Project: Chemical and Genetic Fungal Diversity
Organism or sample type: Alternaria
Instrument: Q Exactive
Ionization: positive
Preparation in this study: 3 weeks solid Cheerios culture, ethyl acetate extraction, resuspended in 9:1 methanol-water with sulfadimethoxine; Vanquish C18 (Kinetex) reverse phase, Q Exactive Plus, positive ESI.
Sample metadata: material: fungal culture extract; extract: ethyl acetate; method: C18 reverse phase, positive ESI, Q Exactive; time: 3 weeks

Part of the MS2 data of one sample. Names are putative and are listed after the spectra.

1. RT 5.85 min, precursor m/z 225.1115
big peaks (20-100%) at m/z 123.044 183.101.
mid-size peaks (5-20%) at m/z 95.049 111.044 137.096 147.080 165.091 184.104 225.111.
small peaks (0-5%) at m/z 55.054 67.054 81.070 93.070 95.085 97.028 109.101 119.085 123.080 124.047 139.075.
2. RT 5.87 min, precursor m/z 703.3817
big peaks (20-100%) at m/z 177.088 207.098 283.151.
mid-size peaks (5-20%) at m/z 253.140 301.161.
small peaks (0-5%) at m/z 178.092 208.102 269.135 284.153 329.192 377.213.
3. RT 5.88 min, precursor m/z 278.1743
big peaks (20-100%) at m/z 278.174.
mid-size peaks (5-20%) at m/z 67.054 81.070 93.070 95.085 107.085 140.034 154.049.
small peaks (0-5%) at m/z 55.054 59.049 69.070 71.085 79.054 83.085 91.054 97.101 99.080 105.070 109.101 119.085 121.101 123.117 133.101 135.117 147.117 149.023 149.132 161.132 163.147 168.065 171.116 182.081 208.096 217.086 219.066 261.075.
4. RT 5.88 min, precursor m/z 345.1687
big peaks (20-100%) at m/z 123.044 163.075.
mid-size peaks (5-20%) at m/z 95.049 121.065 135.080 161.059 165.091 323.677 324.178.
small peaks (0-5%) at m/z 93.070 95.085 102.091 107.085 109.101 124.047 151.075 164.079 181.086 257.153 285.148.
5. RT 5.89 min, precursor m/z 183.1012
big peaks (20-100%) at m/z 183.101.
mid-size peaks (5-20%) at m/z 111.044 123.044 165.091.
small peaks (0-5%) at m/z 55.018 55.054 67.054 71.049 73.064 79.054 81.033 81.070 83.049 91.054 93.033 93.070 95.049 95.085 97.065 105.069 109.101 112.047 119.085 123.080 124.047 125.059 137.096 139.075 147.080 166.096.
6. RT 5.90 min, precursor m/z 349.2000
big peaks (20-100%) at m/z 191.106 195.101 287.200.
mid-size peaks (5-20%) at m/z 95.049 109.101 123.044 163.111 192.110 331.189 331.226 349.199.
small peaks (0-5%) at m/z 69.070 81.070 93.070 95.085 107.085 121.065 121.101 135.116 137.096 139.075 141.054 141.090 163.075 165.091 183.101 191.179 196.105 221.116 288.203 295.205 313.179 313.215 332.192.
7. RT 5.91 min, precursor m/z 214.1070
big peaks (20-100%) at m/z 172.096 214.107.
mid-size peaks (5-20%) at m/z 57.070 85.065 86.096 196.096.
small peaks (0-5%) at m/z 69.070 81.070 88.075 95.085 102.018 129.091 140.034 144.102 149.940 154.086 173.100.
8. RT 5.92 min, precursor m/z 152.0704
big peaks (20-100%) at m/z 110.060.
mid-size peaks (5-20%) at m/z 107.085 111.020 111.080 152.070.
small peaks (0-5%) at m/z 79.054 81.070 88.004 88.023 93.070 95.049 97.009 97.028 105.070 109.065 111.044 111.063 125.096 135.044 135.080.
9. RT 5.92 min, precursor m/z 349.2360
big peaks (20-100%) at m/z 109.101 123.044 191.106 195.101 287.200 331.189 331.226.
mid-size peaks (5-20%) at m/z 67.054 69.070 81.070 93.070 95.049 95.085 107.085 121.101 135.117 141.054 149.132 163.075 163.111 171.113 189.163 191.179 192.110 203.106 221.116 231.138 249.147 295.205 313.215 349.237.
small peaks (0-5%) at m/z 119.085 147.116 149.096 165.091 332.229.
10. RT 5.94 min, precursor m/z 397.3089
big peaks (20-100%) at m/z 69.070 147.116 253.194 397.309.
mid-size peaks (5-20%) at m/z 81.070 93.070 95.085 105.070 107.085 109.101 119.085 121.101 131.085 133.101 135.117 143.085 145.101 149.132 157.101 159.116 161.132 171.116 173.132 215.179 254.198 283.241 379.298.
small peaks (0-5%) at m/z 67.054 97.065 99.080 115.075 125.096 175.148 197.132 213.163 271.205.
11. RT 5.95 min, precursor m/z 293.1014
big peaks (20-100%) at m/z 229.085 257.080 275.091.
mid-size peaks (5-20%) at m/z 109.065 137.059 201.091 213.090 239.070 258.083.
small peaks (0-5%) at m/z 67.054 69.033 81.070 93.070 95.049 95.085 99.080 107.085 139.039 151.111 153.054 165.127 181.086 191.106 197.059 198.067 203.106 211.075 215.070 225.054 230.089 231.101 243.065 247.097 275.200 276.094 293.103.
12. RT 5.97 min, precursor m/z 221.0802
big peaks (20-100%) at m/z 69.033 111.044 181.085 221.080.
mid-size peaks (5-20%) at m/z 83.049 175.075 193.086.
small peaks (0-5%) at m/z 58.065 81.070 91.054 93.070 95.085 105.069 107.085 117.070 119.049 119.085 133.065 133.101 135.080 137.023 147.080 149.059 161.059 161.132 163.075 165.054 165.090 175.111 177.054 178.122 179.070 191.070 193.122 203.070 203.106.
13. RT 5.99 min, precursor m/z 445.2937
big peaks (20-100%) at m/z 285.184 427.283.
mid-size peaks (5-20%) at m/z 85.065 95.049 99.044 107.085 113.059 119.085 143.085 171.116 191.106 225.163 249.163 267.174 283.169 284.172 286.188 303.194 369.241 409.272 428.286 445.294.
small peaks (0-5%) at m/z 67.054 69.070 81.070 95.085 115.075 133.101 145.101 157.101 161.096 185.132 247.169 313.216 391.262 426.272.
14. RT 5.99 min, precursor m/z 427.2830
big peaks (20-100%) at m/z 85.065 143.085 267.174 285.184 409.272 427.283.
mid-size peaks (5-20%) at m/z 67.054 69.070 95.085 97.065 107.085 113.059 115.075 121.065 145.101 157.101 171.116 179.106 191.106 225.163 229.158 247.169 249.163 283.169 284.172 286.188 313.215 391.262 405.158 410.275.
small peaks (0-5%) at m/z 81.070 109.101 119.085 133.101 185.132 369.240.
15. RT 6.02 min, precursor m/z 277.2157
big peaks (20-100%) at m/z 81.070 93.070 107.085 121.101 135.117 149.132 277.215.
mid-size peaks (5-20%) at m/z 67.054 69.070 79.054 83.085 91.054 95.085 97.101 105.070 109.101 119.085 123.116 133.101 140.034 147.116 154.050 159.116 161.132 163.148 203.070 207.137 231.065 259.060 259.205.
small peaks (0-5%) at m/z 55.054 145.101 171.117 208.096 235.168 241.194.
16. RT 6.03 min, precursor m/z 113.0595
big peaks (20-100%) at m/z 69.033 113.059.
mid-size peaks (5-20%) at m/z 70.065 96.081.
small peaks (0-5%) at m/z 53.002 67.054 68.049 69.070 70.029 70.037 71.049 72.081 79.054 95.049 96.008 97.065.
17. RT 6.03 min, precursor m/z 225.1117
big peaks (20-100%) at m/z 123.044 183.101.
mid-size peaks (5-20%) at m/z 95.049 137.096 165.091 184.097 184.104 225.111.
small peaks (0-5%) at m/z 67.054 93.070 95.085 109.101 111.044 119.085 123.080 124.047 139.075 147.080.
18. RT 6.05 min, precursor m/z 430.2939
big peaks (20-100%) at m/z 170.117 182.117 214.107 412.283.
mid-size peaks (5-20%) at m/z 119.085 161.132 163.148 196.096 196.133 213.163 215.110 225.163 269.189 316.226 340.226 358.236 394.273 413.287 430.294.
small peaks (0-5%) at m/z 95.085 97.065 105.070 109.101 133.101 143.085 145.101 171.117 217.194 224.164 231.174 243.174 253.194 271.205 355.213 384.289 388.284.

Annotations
1 (225.1115): C12H17O4+; most likely C12H16O4 as [M+H]+. No structure assigned. (p = 0.97).
Assigned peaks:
  67.054 C5H7+
  95.049 C6H7O+
  111.044 C6H7O2+
  119.085 C9H11+
  123.044 C7H7O2+
  137.096 C9H13O+ (loss of C3H4O3)
  147.080 C10H11O+ (loss of C2H6O3)
  165.091 C10H13O2+ (loss of C2H4O2)
  183.101 C10H15O3+ (loss of C2H2O)
  225.111 C12H17O4+ (precursor)
2 (703.3817): No confident match or formula.
3 (278.1743): C16H24NO3+; most likely C16H23NO3 as [M+H]+. No structure assigned.
Assigned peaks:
  55.054 C4H7+
  59.049 C3H7O+
  67.054 C5H7+
  69.070 C5H9+
  71.085 C5H11+
  79.054 C6H7+
  81.070 C6H9+
  83.085 C6H11+
  91.054 C7H7+
  93.070 C7H9+
  95.085 C7H11+
  97.101 C7H13+
  99.080 C6H11O+
  105.070 C8H9+
  107.085 C8H11+
  109.101 C8H13+
  119.085 C9H11+
  121.101 C9H13+
  123.117 C9H15+
  133.101 C10H13+
  135.117 C10H15+
  140.034 C6H6NO3+
  147.117 C11H15+
  149.023 C8H5O3+
  149.132 C11H17+
  154.049 C7H8NO3+
  161.132 C12H17+
  163.147 C12H19+
  168.065 C8H10NO3+
  171.116 C13H15+
  182.081 C9H12NO3+ (loss of C7H12)
  208.096 C11H14NO3+ (loss of C5H10)
  278.174 C16H24NO3+ (precursor)
Candidates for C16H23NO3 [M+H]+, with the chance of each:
  Cordypyridone B, C=CC1(C)CC(C)CC(C)C1c1c(O)ccn(O)c1=O 0.18
  CC1CC(C)C2c3c(ccn(O)c3=O)OC(C)C2(C)C1 0.08
  Asperpyridone A, COn1ccc2c(c1=O)C1C(C)CC(C)CC1C(C)O2 0.04
  Hypocrellutin A, CC1CC(C)C2c3c(ccn(O)c3=O)OC(C)(C1)C2C 0.04
  Methyl pyridoxatin, C=CC1CC(C)CC(C)C1c1c(O)ccn(OC)c1=O 0.03
  something else 0.63
4 (345.1687): Composition C20H25O5+; not identified further. (p = 0.99).
Assigned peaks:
  93.070 C7H9+
  95.049 C6H7O+
  107.085 C8H11+
  121.065 C8H9O+
  123.044 C7H7O2+
  135.080 C9H11O+
  161.059 C10H9O2+
  163.075 C10H11O2+
  165.091 C10H13O2+
5 (183.1012): Composition C10H15O3+; not identified further. (p = 1.00).
Assigned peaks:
  55.018 C3H3O+
  55.054 C4H7+
  67.054 C5H7+
  71.049 C4H7O+
  73.064 C4H9O+
  79.054 C6H7+
  81.033 C5H5O+
  81.070 C6H9+
  83.049 C5H7O+
  91.054 C7H7+ (loss of C3H8O3)
  93.033 C6H5O+ (loss of C4H10O2)
  93.070 C7H9+ (loss of C3H6O3)
  95.049 C6H7O+ (loss of C4H8O2)
  95.085 C7H11+ (loss of C3H4O3)
  97.065 C6H9O+ (loss of C4H6O2)
  105.069 C8H9+ (loss of C2H6O3)
  109.101 C8H13+ (loss of C2H2O3)
  111.044 C6H7O2+ (loss of C4H8O)
  119.085 C9H11+ (loss of CH2O2 + H2O)
  123.044 C7H7O2+ (loss of C3H8O)
  123.080 C8H11O+ (loss of C2H4O2)
  125.059 C7H9O2+ (loss of C3H6O)
  137.096 C9H13O+ (loss of CH2O2)
  139.075 C8H11O2+ (loss of C2H4O)
  147.080 C10H11O+ (loss of 2 H2O)
  165.091 C10H13O2+ (loss of H2O)
  183.101 C10H15O3+ (precursor)
6 (349.2000): Composition C20H29O5+; not identified further. (p = 1.00).
Assigned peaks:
  81.070 C6H9+
  95.049 C6H7O+
  95.085 C7H11+
  107.085 C8H11+
  109.101 C8H13+
  121.101 C9H13+
  123.044 C7H7O2+
  135.116 C10H15+
  141.054 C7H9O3+
  163.075 C10H11O2+
  163.111 C11H15O+
  191.106 C12H15O2+
  195.101 C11H15O3+
  287.200 C19H27O2+ (loss of CH2O3)
  331.189 C20H27O4+ (loss of H2O)
  349.199 C20H29O5+ (precursor)
7 (214.1070): Composition C10H16NO4+; not identified further.
Assigned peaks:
  57.070 C4H9+
  85.065 C5H9O+
  86.096 C5H12N+
  172.096 C8H14NO3+ (loss of C2H2O)
  196.096 C10H14NO3+ (loss of H2O)
  214.107 C10H16NO4+ (precursor)
8 (152.0704): C8H10NO2+; most likely C8H9NO2 as [M+H]+. No structure assigned. (p = 0.96).
Assigned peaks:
  110.060 C6H8NO+ (loss of C2H2O)
  111.044 C6H7O2+ (loss of C2H3N)
  152.070 C8H10NO2+ (precursor)
Candidates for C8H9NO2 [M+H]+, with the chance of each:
  Acetaminophen, CC(=O)Nc1ccc(O)cc1 0.35
  3-Acetamidophenol, CC(=O)Nc1cccc(O)c1 0.07
  something else 0.58
9 (349.2360): Composition C21H33O4+; not identified further. Likely class: Prenol lipids.
Assigned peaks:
  67.054 C5H7+
  69.070 C5H9+
  81.070 C6H9+
  93.070 C7H9+
  95.049 C6H7O+
  95.085 C7H11+
  107.085 C8H11+
  109.101 C8H13+
  119.085 C9H11+
  121.101 C9H13+
  123.044 C7H7O2+
  135.117 C10H15+
  141.054 C7H9O3+
  147.116 C11H15+
  149.096 C10H13O+
  149.132 C11H17+
  163.075 C10H11O2+
  163.111 C11H15O+
  165.091 C10H13O2+
  189.163 C14H21+
  191.106 C12H15O2+
  191.179 C14H23+
  195.101 C11H15O3+
  203.106 C13H15O2+
  221.116 C13H17O3+
  231.138 C15H19O2+
  249.147 C15H21O3+
  287.200 C19H27O2+ (loss of C2H6O2)
  295.205 C21H27O+ (loss of 3 H2O)
  313.215 C21H29O2+ (loss of 2 H2O)
  331.226 C21H31O3+ (loss of H2O)
  349.237 C21H33O4+ (precursor)
10 (397.3089): Composition C27H41O2+; not identified further. (p = 1.00).
Assigned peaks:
  67.054 C5H7+
  69.070 C5H9+
  81.070 C6H9+
  93.070 C7H9+
  95.085 C7H11+
  97.065 C6H9O+
  99.080 C6H11O+
  105.070 C8H9+
  107.085 C8H11+
  109.101 C8H13+
  119.085 C9H11+
  121.101 C9H13+
  125.096 C8H13O+
  131.085 C10H11+
  133.101 C10H13+
  135.117 C10H15+
  143.085 C11H11+
  145.101 C11H13+
  147.116 C11H15+
  149.132 C11H17+
  157.101 C12H13+
  159.116 C12H15+
  161.132 C12H17+
  171.116 C13H15+
  173.132 C13H17+
  197.132 C15H17+
  215.179 C16H23+
  253.194 C19H25+
  283.241 C21H31+
  379.298 C27H39O+ (loss of H2O)
  397.309 C27H41O2+ (precursor)
11 (293.1014): C15H16O6, [M+H]+: Altenuene or an isomer (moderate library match). COc1cc(O)c2c(c1)C1=CC(O)C(O)CC1(C)OC2=O. Class: Organoheterocyclic compounds > Benzopyrans.
Assigned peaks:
  69.033 C4H5O+
  191.106 C12H15O2+
  197.059 C13H9O2+ (loss of C2H8O4)
  201.091 C13H13O2+ (loss of C2H4O4)
  203.106 C13H15O2+ (loss of C2H2O4)
  211.075 C14H11O2+ (loss of CH6O4)
  213.090 C14H13O2+ (loss of CH4O4)
  215.070 C13H11O3+ (loss of C2H6O3)
  225.054 C14H9O3+ (loss of CH8O3)
  229.085 C14H13O3+ (loss of CH2O2 + H2O)
  231.101 C14H15O3+ (loss of CH2O3)
  239.070 C15H11O3+ (loss of 3 H2O)
  257.080 C15H13O4+ (loss of 2 H2O)
  275.091 C15H15O5+ (loss of H2O)
  293.103 C15H17O6+ (precursor)
12 (221.0802): Composition C12H13O4+; not identified further. May be an in-source fragment.
Assigned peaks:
  69.033 C4H5O+
  83.049 C5H7O+
  93.070 C7H9+
  105.069 C8H9+
  107.085 C8H11+
  111.044 C6H7O2+
  119.049 C8H7O+
  119.085 C9H11+
  133.065 C9H9O+ (loss of C3H4O3)
  135.080 C9H11O+ (loss of C3H2O3)
  137.023 C7H5O3+ (loss of C5H8O)
  147.080 C10H11O+ (loss of C2H2O3)
  149.059 C9H9O2+ (loss of C3H4O2)
  161.059 C10H9O2+ (loss of C2H4O2)
  163.075 C10H11O2+ (loss of C2H2O2)
  165.054 C9H9O3+ (loss of C3H4O)
  175.075 C11H11O2+ (loss of CH2O2)
  177.054 C10H9O3+ (loss of C2H4O)
  179.070 C10H11O3+ (loss of C2H2O)
  191.070 C11H11O3+ (loss of CH2O)
  193.086 C11H13O3+ (loss of CO)
  203.070 C12H11O3+ (loss of H2O)
  221.080 C12H13O4+ (precursor)
13 (445.2937): Composition C27H41O5+; not identified further. Likely class: Steroids and steroid derivatives. (p = 1.00).
Assigned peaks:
  67.054 C5H7+
  85.065 C5H9O+
  95.049 C6H7O+
  99.044 C5H7O2+
  107.085 C8H11+
  113.059 C6H9O2+
  119.085 C9H11+
  143.085 C11H11+
  161.096 C11H13O+
  171.116 C13H15+
  185.132 C14H17+
  191.106 C12H15O2+
  225.163 C17H21+
  267.174 C19H23O+
  283.169 C19H23O2+
  285.184 C19H25O2+
  303.194 C19H27O3+
  369.241 C24H33O3+ (loss of C3H8O2)
  391.262 C27H35O2+ (loss of 3 H2O)
  409.272 C27H37O3+ (loss of 2 H2O)
  427.283 C27H39O4+ (loss of H2O)
  445.294 C27H41O5+ (precursor)
14 (427.2830): Composition C27H39O4+; not identified further.
Assigned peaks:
  67.054 C5H7+
  69.070 C5H9+
  81.070 C6H9+
  85.065 C5H9O+
  95.085 C7H11+
  97.065 C6H9O+
  107.085 C8H11+
  109.101 C8H13+
  113.059 C6H9O2+
  115.075 C6H11O2+
  119.085 C9H11+
  121.065 C8H9O+
  133.101 C10H13+
  143.085 C11H11+
  145.101 C11H13+
  157.101 C12H13+
  171.116 C13H15+
  179.106 C11H15O2+
  185.132 C14H17+
  191.106 C12H15O2+
  225.163 C17H21+
  229.158 C16H21O+
  247.169 C16H23O2+
  249.163 C19H21+
  267.174 C19H23O+
  283.169 C19H23O2+
  285.184 C19H25O2+
  313.215 C21H29O2+
  369.240 C24H33O3+ (loss of C3H6O)
  391.262 C27H35O2+ (loss of 2 H2O)
  409.272 C27H37O3+ (loss of H2O)
  427.283 C27H39O4+ (precursor)
15 (277.2157): Composition C18H29O2+; not identified further. (p = 1.00).
Assigned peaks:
  55.054 C4H7+
  67.054 C5H7+
  69.070 C5H9+
  79.054 C6H7+
  81.070 C6H9+
  83.085 C6H11+
  91.054 C7H7+
  93.070 C7H9+
  95.085 C7H11+
  97.101 C7H13+
  105.070 C8H9+
  107.085 C8H11+
  109.101 C8H13+
  119.085 C9H11+
  121.101 C9H13+
  123.116 C9H15+
  133.101 C10H13+
  135.117 C10H15+
  145.101 C11H13+
  147.116 C11H15+
  149.132 C11H17+
  159.116 C12H15+
  161.132 C12H17+
  163.148 C12H19+
  207.137 C13H19O2+ (loss of C5H10)
  235.168 C15H23O2+ (loss of C3H6)
  241.194 C18H25+ (loss of 2 H2O)
  259.205 C18H27O+ (loss of H2O)
  277.215 C18H29O2+ (precursor)
16 (113.0595): Composition C6H9O2+; not identified further.
Assigned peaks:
  67.054 C5H7+ (loss of CH2O2)
  69.033 C4H5O+ (loss of C2H4O)
  69.070 C5H9+ (loss of CO2)
  95.049 C6H7O+ (loss of H2O)
  113.059 C6H9O2+ (precursor)
Candidates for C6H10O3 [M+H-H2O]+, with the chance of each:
  (Hydroxyethyl)methacrylate, C=C(C)C(=O)OCCO 0.39
  something else 0.61
17 (225.1117): C12H17O4+; most likely C12H16O4 as [M+H]+. No structure assigned.
Assigned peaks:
  95.049 C6H7O+
  111.044 C6H7O2+
  119.085 C9H11+
  123.044 C7H7O2+
  137.096 C9H13O+ (loss of C3H4O3)
  147.080 C10H11O+ (loss of C2H6O3)
  165.091 C10H13O2+ (loss of C2H4O2)
  183.101 C10H15O3+ (loss of C2H2O)
  225.111 C12H17O4+ (precursor)
18 (430.2939): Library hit: CCC(C)c1c(O)c(C(=O)C2C3C(C)CC(C)CC3C=CC2C2(C)OC2C)c(O)n1C; C26H39NO4; [M+H]+.
Assigned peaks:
  95.085 C7H11+
  97.065 C6H9O+
  105.070 C8H9+
  109.101 C8H13+
  119.085 C9H11+
  143.085 C11H11+
  145.101 C11H13+
  161.132 C12H17+
  163.148 C12H19+
  170.117 C9H16NO2+ from *c1c(O)c(C(C)CC)n(C)c1O
  171.117 C13H15+
  182.117 C10H16NO2+
  196.096 C10H14NO3+ from *C(=O)c1c(O)c(C(C)CC)n(C)c1O
  196.133 C11H18NO2+
  213.163 C16H21+
  214.107 C10H16NO4+
  217.194 C16H25+
  224.164 C13H22NO2+
  225.163 C17H21+
  231.174 C16H23O+
  243.174 C17H23O+
  316.226 C20H30NO2+
  340.226 C22H30NO2+ (loss of C4H10O2)
  358.236 C22H32NO3+ from *C1C=CC2CC(C)CC(C)C2C1C(=O)c1c(O)c(C(C)CC)n(C)c1O
  384.289 C25H38NO2+ (loss of CH2O2)
  388.284 C24H38NO3+ (loss of C2H2O)
  394.273 C26H36NO2+ (loss of 2 H2O)
  412.283 C26H38NO3+ (loss of H2O)
  430.294 C26H40NO4+ (precursor)
